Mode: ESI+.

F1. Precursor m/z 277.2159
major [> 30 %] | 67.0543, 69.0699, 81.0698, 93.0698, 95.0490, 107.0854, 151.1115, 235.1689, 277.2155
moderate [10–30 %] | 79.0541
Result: Assigned ions: 235.1689 C15H23O2+, 151.1115 C10H15O+, 107.0854 C8H11+, 93.0698 C7H9+, 81.0698 C6H9+, 67.0543 C5H7+. Composition C18H29O2+; not identified further. (p = 1.00). tR 405 s.

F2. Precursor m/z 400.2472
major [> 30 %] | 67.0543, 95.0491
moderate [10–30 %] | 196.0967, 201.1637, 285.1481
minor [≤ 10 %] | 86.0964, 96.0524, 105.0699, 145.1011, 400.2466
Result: Likely formula C24H33NO4 ([M+H]+, ion C24H34NO4+). (p = 0.82). tR 429 s.
Ranked candidates for C24H33NO4 [M+H]+: CC=CC=CC1C=CC2CC(C)CCC2C1(C)C(=O)c1c(O)[nH]c(C(C)O)c1O, p=0.13 | none of these, p=0.87

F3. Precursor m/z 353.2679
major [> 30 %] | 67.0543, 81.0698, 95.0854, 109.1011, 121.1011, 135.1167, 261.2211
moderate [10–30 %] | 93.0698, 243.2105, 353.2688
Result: Assigned ions: 261.2211 C18H29O+, 121.1011 C9H13+, 109.1011 C8H13+, 95.0854 C7H11+, 81.0698 C6H9+, 67.0543 C5H7+. Lipid MG 18:3 (C21H36O4, [M+H]+); chains and positions are not fixed. (p = 0.93). tR 430 s.

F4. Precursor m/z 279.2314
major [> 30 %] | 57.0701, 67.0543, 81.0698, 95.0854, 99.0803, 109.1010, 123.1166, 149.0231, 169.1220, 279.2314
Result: Main product ions: 95.0854 C7H11+, 81.0698 C6H9+. Composition C18H31O2+; not identified further. (p = 1.00). tR 419 s.

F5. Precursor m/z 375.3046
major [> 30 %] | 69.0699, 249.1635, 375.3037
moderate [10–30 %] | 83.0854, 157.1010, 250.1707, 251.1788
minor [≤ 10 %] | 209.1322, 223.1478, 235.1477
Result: Fragments: 251.1788 C19H23+, 249.1635 C19H21+, 83.0854 C6H11+, 69.0699 C5H9+. Composition C28H39+; not identified further. (p = 1.00). tR 424 s.

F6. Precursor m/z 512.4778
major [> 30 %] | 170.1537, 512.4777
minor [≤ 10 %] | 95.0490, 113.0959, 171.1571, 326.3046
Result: Ion formula probably C30H62N3O3+. (p = 0.67). tR 423 s.

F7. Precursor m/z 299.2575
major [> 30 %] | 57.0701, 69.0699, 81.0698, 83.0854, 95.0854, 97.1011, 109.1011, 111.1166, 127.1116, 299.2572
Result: Fragment formulas: 97.1011 C7H13+, 83.0854 C6H11+, 69.0699 C5H9+, 57.0701 C4H9+. Composition C18H35O3+; not identified further. (p = 1.00). tR 438 s.

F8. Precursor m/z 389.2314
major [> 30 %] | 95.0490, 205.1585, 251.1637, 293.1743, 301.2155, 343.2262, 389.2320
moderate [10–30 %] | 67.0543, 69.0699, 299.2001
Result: Composition C23H33O5+; not identified further. (p = 0.97). tR 437 s.

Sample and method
Study organism: Alternaria
Acquired on: Q Exactive
Extract: ethyl acetate
Time: 3 weeks
Material: fungal culture extract
Method: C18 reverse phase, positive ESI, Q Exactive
Dataset: Chemical and Genetic Fungal Diversity
